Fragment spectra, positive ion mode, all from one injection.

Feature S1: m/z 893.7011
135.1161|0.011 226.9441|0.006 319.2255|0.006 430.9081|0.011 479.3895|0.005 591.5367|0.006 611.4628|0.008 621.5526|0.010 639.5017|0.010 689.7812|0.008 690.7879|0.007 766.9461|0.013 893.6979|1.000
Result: Unknown.

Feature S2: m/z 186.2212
41.0388|0.262 41.0621|0.009 57.0699|0.472[C4H9+ (*CCCC)] 72.0828|0.008 74.0966|0.144[C4H12N+] 86.0952|0.023[C5H12N+] 88.0719|0.019 110.9013|0.007 128.1425|0.058[C8H18N+ (*N(CCCC)CCCC)] 130.1587|0.636[C8H20N+ (*N(CCCC)CCCC)] 186.2207|1.000[precursor]
Result: C12H27N, seen as [M+H]+. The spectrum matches Tributylamine, CCCCN(CCCC)CCCC (MSI level 2). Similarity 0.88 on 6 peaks.

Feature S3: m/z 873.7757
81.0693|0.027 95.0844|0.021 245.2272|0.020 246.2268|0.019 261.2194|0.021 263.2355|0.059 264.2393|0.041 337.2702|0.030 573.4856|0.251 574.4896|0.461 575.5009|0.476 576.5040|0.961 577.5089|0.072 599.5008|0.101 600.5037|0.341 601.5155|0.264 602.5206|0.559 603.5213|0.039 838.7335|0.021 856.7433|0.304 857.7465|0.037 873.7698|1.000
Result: Unassigned.

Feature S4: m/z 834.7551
43.0550|0.038 95.0857|0.064[C7H11+] 137.1320|0.031 139.1478|0.033 159.0634|0.046 263.2325|0.105 313.2728|0.040[C19H37O3+] 451.3821|0.032 535.4681|0.123 537.4866|0.854[C34H65O4+] 538.4904|0.135 547.4681|0.129 549.4850|0.066[C35H65O4+] 561.4855|1.000[C36H65O4+] 562.4929|0.189[C36H66O4+•] 563.5001|0.056[C36H67O4+] 564.5060|0.078 575.5023|0.607[C37H67O4+] 576.5078|0.086 589.5113|0.101 817.7107|0.065 834.7491|0.544[precursor]
Result: [M+NH4]+ of TG 49:2, C52H96O6 (rule-based lipid annotation).

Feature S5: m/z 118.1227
42.0343|0.039 44.0500|1.000[C2H6N+] 45.0343|0.481[C2H5O+] 46.0651|0.127[C2H8N+] 53.9375|0.021 55.9345|0.033 57.0553|0.012 58.0651|0.212[C3H8N+] 59.0733|0.134 68.0486|0.010 70.0662|0.014 71.9296|0.026 72.0805|0.733[C4H10N+] 72.9367|0.023 73.9367|0.013 74.0963|0.220[C4H12N+] 85.9372|0.022 88.0763|0.011 90.0929|0.013 91.0538|0.027 100.1120|0.549[C6H14N+] 118.1224|0.305[precursor]
Result: [M+H]+ of N,N-Diethylethanolamine (C6H15NO); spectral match. CCN(CC)CCO. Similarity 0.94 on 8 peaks.

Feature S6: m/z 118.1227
44.0502|1.000[C2H6N+] 45.0337|0.455[C2H5O+] 46.0651|0.176[C2H8N+] 58.0655|0.275[C3H8N+] 59.0727|0.053 67.9346|0.037 68.9421|0.013 70.0656|0.035[C4H8N+] 72.0809|0.688[C4H10N+] 72.9372|0.074 74.0965|0.169[C4H12N+] 74.9397|0.020 85.9381|0.037 90.0918|0.018 100.1116|0.561[C6H14N+] 115.0502|0.021 118.1221|0.346[precursor]
Result: [M+H]+ of N,N-Diethylethanolamine (C6H15NO); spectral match. CCN(CC)CCO. (Organonitrogen compounds). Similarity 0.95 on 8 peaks.

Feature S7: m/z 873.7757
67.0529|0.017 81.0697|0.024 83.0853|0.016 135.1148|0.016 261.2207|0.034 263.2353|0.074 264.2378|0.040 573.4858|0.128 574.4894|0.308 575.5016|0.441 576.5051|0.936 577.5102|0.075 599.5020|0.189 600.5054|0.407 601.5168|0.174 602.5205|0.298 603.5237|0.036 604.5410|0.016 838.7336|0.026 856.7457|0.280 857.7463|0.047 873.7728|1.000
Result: Unknown.

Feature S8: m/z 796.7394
57.0698|0.019 64.9775|0.012 69.0700|0.017 211.2028|0.012 256.2539|0.015 495.4382|0.160[C31H59O4+] 496.4385|0.034 523.1365|0.011 523.4106|0.022 523.4706|1.000[C33H63O4+] 524.4733|0.130 551.4470|0.011 551.5015|0.346[C35H67O4+] 552.5063|0.053 579.5343|0.077[C37H71O4+] 580.5364|0.014 796.7345|0.084[precursor]
Result: Level 3: TG 46:0 | C49H94O6 | [M+NH4]+.

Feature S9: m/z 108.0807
41.0383|0.032[C3H5+] 42.0339|0.035[C2H4N+] 53.0392|0.029[C4H5+] 64.0318|0.036 65.0393|0.168[C5H5+] 67.0435|0.034 67.0543|0.193[C5H7+] 80.0489|0.102[C5H6N+] 81.0560|0.041 92.0491|0.103[C6H6N+] 93.0572|0.075[C6H7N+•] 108.0806|1.000[precursor]
Result: Ion formula C7H10N+; adduct and structure open. Likely class: Pyridines and derivatives. Confidence 1.00.

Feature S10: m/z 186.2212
41.0385|0.099[C3H5+] 57.0698|0.348[C4H9+] 72.0797|0.009 74.0966|0.205[C4H12N+] 86.0953|0.029[C5H12N+] 88.9783|0.041 93.0545|0.032 128.1401|0.042 130.1584|0.648[C8H20N+] 186.2207|1.000[precursor]
Result: Ion formula C12H28N+; adduct and structure open. Likely class: Organonitrogen compounds. Confidence 1.00.

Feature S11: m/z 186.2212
41.0390|0.203[C3H5+] 43.0544|0.013 57.0702|0.248[C4H9+] 60.0787|0.022 72.0817|0.011 74.0968|0.192[C4H12N+] 128.1415|0.055 130.1579|0.513[C8H20N+] 186.2205|1.000[precursor]
Result: Ion formula C12H28N+; adduct and structure open. Likely class: Organonitrogen compounds. Confidence 1.00.

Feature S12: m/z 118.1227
42.0341|0.022 44.0501|1.000[C2H6N+] 45.0340|0.354[C2H5O+] 46.0654|0.155[C2H8N+] 46.9875|0.057 55.9359|0.040 58.0657|0.299[C3H8N+] 59.0732|0.107 67.9353|0.029 70.0654|0.097[C4H8N+] 71.9516|0.015 72.0808|0.541[C4H10N+] 72.9370|0.037 73.9376|0.021 74.0965|0.293[C4H12N+] 76.9310|0.013 85.0883|0.014 90.0927|0.016 91.0538|0.017 100.0903|0.020 100.1121|0.664[C6H14N+] 118.1222|0.292[precursor]
Result: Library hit: N,N-Diethylethanolamine; C6H15NO; [M+H]+; CCN(CC)CCO. Compound class: Organic nitrogen compounds / Organonitrogen compounds. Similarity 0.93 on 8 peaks.

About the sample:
Species: Homo sapiens
MS platform: 6545 Q-TOF LC/MS
Data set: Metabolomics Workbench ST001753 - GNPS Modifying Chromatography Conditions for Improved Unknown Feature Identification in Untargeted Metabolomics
